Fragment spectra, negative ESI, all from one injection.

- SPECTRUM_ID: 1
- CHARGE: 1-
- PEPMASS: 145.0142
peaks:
57.034   19 C3H5O-
59.014   100 C2H3O2-
75.009   16 C2H3O3-
85.030   13
89.025   90 C3H5O3-
99.010   14
101.025   25 C4H5O3-
103.056   20
111.009   11
129.020   12
-> Ion formula C5H5O5-; adduct and structure open. Elutes at 553 s. Energy setting: 40.

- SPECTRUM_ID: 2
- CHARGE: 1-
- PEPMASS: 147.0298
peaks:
57.034   11 C3H5O-
85.030   31 C4H5O2-
89.025   5
101.025   17 C4H5O3-
103.041   23 C4H7O3-
129.019   100 C5H5O4-
147.030   16 precursor
-> [M-H]- of 2-Hydroxyglutaric acid (C5H8O5); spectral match. O=C(O)CCC(O)C(=O)O Could also be 3-Hydroxyglutaric acid (O=C(O)CC(O)CC(=O)O). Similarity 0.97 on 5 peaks. Elutes at 591 s. Energy setting: 40.

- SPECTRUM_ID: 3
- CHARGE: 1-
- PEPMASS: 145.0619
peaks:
58.029   4
74.025   12 C2H4NO2-
84.046   17 C4H6NO-
86.025   4
101.073   13 C4H9N2O-
102.057   7
109.041   50 C5H5N2O-
127.051   100 C5H7N2O2-
128.035   35 C5H6NO3-
145.062   58 precursor
-> Glutamine, C5H10N2O3, [M-H]-, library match (level 2). SMILES N=C(O)CCC(N)C(=O)O The spectrum does not separate it from Ala-gly (CC(N)C(O)=NCC(=O)O). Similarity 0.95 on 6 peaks. Elutes at 640 s. Energy setting: 40.

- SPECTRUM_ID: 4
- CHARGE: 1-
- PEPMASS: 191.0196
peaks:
57.034   26 C3H5O-
59.014   63 C2H3O2-
71.014   21 C3H3O2-
73.029   9 C3H5O2-
85.030   16 C4H5O2-
87.009   100 C3H3O3-
98.073   17
99.010   54
117.057   11
129.019   12 C5H5O4-
-> Ion formula C6H7O7-; adduct and structure open. Elutes at 538 s. Energy setting: 40.

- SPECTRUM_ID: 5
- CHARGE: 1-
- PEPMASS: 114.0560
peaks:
58.049   1
68.051   2 C4H6N-
72.878   1
86.025   1 C3H4NO2-
114.056   100 precursor
-> Ion formula C5H8NO2-; adduct and structure open. Elutes at 692 s. Energy setting: 40.

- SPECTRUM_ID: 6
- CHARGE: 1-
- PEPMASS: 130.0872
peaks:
51.954   1
58.030   1 C2H4NO-
84.082   1 C5H10N-
88.041   5 C3H6NO2-
92.984   1
99.048   3
130.087   100 precursor
-> Ion formula C6H12NO2-; adduct and structure open. Elutes at 601 s. Energy setting: 40.

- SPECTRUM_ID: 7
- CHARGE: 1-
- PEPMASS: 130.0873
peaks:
59.014   34 C2H3O2-
65.890   14
85.066   100 C5H9O-
87.046   23 C4H7O2-
-> Ion formula C6H12NO2-; adduct and structure open. Elutes at 503 s. Energy setting: 40.

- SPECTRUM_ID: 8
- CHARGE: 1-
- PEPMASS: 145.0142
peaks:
57.034   21 C3H5O-
59.014   6 C2H3O2-
73.030   8 C3H5O2-
83.050   30
87.009   7 C3H3O3-
99.083   6
101.025   100 C4H5O3-
101.061   32
127.051   9
145.014   5 precursor
-> Ion formula C5H5O5-; adduct and structure open. Elutes at 569 s. Energy setting: 40.

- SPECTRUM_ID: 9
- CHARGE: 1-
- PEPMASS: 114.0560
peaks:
68.051   1 C4H6N-
86.025   1 C3H4NO2-
86.934   1
114.056   100 precursor
-> Ion formula C5H8NO2-; adduct and structure open. Elutes at 706 s. Energy setting: 40.

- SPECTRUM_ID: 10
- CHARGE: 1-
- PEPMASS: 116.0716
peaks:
67.031   1
73.030   29 C3H5O2-
99.010   3
116.072   100 precursor
-> Ion formula C5H10NO2-; adduct and structure open. Likely class: Carboxylic acids and derivatives. Elutes at 581 s. Energy setting: 40.

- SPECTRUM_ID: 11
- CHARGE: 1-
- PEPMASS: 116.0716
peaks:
59.014   100 C2H3O2-
62.925   8
71.050   21 C4H7O-
73.030   89 C3H5O2-
78.872   8
78.876   8
-> Ion formula C5H10NO2-; adduct and structure open. Likely class: Carboxylic acids and derivatives. Elutes at 533 s. Energy setting: 40.

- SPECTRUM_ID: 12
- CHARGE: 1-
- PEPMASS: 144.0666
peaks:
71.105   7
89.025   10 C3H5O3-
102.036   8
102.057   100 C4H8NO2-
128.035   52 C5H6NO3-
-> Likely formula C6H11NO3 ([M-H]-, ion C6H10NO3-). Elutes at 672 s. Energy setting: 40.
Ranked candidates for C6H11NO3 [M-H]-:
- 4-acetamidobutanoate, CC(=O)NCCCC(=O)O: 0.08
- 2-acetamidobutanoic acid, CCC(NC(C)=O)C(=O)O: 0.07
- something else: 0.85

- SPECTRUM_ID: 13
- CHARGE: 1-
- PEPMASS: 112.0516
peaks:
50.911   1
68.002   3 C2N2O-•
105.062   1
112.052   100 precursor
-> Likely formula C4H7N3O ([M-H]-, ion C4H6N3O-). Elutes at 695 s. Energy setting: 40.

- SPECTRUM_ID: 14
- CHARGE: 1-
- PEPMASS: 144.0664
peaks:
74.025   18 C2H4NO2-
83.051   70 C5H7O-
87.009   46 C3H3O3-
98.072   19
99.083   33
101.025   35 C4H5O3-
101.062   100 C5H9O2-
101.073   41
114.066   23
127.052   38
-> Ion formula C6H10NO3-; adduct and structure open. Elutes at 532 s. Energy setting: 40.

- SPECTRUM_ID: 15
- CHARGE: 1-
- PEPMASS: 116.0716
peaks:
59.014   100 C2H3O2-
71.050   14 C4H7O-
73.030   37 C3H5O2-
74.029   14
87.946   12
-> Ion formula C5H10NO2-; adduct and structure open. Elutes at 522 s. Energy setting: 40.

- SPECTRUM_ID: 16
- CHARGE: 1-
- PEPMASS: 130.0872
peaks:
59.014   26 C2H3O2-
81.033   10
85.066   100 C5H9O-
87.046   79 C4H7O2-
-> Ion formula C6H12NO2-; adduct and structure open. Elutes at 516 s. Energy setting: 40.

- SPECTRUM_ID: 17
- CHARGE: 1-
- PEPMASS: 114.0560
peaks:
68.051   1 C4H6N-
70.099   1
71.014   5 C3H3O2-
72.009   2 C2H2NO2-
114.056   100 precursor
-> Ion formula C5H8NO2-; adduct and structure open. Elutes at 597 s. Energy setting: 40.

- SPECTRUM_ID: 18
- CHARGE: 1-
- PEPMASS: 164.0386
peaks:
62.991   100 CH3OS-
72.009   6 C2H2NO2-
100.041   32
103.056   4
147.045   14
149.015   6
164.039   12 precursor
-> Ion formula C5H10NO3S-; adduct and structure open. Elutes at 614 s. Energy setting: 40.

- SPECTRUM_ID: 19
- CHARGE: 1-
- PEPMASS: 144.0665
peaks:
59.014   17 C2H3O2-
74.025   100 C2H4NO2-
74.079   17
84.046   35 C4H6NO-
98.026   28
102.036   40
116.035   25 C4H6NO3-
128.072   31
-> Ion formula C6H10NO3-; adduct and structure open. Elutes at 529 s. Energy setting: 40.

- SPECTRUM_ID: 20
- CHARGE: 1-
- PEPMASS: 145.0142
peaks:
53.027   5
59.014   20 C2H3O2-
72.993   6 C2HO3-
87.009   5 C3H3O3-
89.025   100 C3H5O3-
101.025   8 C4H5O3-
103.030   5
103.056   15
135.957   5
-> Ion formula C5H5O5-; adduct and structure open. Elutes at 565 s. Energy setting: 40.

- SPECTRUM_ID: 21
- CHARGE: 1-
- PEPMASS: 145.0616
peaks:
74.025   16 C2H4NO2- glycinate
83.050   3
84.046   18 C4H6NO-
86.025   4
99.057   3
101.073   14 C4H9N2O-
109.041   46 C5H5N2O-
127.051   100 C5H7N2O2-
128.035   38 C5H6NO3-
145.062   68 precursor
-> Level 2: Glutamine | C5H10N2O3 | [M-H]- | N=C(O)CCC(N)C(=O)O. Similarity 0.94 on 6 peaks. Elutes at 651 s. Energy setting: 40.

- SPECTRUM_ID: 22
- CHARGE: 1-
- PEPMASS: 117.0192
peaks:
59.014   3
73.030   100 C3H5O2-
99.010   11
117.019   32 precursor
-> Likely formula C4H6O4 ([M-H]-, ion C4H5O4-). Elutes at 568 s. Energy setting: 40.
Ranked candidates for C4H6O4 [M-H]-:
- Succinic acid, O=C(O)CCC(=O)O: 0.45
- something else: 0.55

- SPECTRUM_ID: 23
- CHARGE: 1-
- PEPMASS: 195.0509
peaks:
59.014   26 C2H3O2-
71.014   8 C3H3O2-
75.009   100 C2H3O3-
85.030   7 C4H5O2-
87.009   12 C3H3O3-
89.025   20 C3H5O3-
99.010   10 C4H3O3-
129.019   18 C5H5O4-
177.040   24 C6H9O6-
195.051   59 precursor
-> C6H12O7, [M-H]-: Gluconic acid or an isomer (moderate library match). OC(CO)C(O)C(O)C(O)C(=O)O. Elutes at 568 s. Energy setting: 40.

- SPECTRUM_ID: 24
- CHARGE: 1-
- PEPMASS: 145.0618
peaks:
58.030   4
74.025   11 C2H4NO2-
84.046   14 C4H6NO-
99.057   4
101.073   9 C4H9N2O-
102.057   21
109.041   55 C5H5N2O-
127.051   100 C5H7N2O2-
128.035   46 C5H6NO3-
145.062   73 precursor
-> Putatively Glutamine (C5H10N2O3, [M-H]-): N=C(O)CCC(N)C(=O)O Could also be Ala-gly (CC(N)C(O)=NCC(=O)O). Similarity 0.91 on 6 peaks. Elutes at 617 s. Energy setting: 40.

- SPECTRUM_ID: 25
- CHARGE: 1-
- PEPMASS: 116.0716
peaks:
73.029   7 C3H5O2-
90.859   1
111.870   1
116.072   100 precursor
-> Ion formula C5H10NO2-; adduct and structure open. Elutes at 570 s. Energy setting: 40.

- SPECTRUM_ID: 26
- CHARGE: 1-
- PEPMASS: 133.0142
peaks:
71.014   33 C3H3O2-
72.993   6 C2HO3-
87.009   3 C3H3O3-
89.025   7 C3H5O3-
115.004   100 C4H3O4-
133.014   43 precursor
-> C4H6O5, seen as [M-H]-. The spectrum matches Malic acid, O=C(O)CC(O)C(=O)O (MSI level 2). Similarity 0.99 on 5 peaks. Elutes at 615 s. Energy setting: 40.

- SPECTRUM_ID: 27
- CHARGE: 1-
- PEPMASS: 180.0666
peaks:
65.090   3
72.009   33 C2H2NO2-
74.025   8 C2H4NO2- glycinate
93.035   25 C6H5O- (*c1ccc(O)cc1)
101.907   4
106.043   8
119.050   87 C8H7O-
162.056   5 C9H8NO2-
163.040   100 C9H7O3-
180.067   82 precursor
-> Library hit: Tyrosine; C9H11NO3; [M-H]-; NC(Cc1ccc(O)cc1)C(=O)O. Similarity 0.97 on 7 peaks. Elutes at 522 s. Energy setting: 40.

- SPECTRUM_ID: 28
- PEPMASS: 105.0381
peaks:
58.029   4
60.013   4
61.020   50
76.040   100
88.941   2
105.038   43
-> Unassigned. Elutes at 698 s. Energy setting: 40.

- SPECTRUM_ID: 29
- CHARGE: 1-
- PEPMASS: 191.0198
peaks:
57.034   37 C3H5O-
59.014   100 C2H3O2-
71.014   25 C3H3O2-
73.029   23 C3H5O2-
85.030   18 C4H5O2-
87.009   16 C3H3O3-
99.010   41
101.025   27 C4H5O3-
129.020   21 C5H5O4-
173.102   18
-> Ion formula C6H7O7-; adduct and structure open. Elutes at 520 s. Energy setting: 40.

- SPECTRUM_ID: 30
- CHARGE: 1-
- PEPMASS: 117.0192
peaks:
59.014   6 C2H3O2-
73.030   100 C3H5O2-
99.010   9
117.019   30 precursor
-> Likely formula C4H6O4 ([M-H]-, ion C4H5O4-). Elutes at 556 s. Energy setting: 40.
Ranked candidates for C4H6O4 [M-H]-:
- Succinic acid, O=C(O)CCC(=O)O: 0.45
- something else: 0.55

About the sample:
Source: Mus musculus
Acquired on: Thermo Q Exactive Orbitrap
Preparation in this study: Organoids washed in PBS, flash-frozen; extracted with 80% methanol and freeze-thaw, speedvac dried, resuspended in 80% acetonitrile; HILIC (XBridge BEH Amide) Q Exactive Orbitrap, polarity switching, m/z 60-900, data-dependent MS2.
Genotype: wild type
Treatment: none (no isotopic labeling)
Strain: Rx-GFP knock-in EB5 embryonic stem cell line
Material: embryonic stem cell derived eye organoids
Extract: 80% methanol
Dataset: Natural abundance of isotopic metabolite detection in mouse eye orgnaoids.
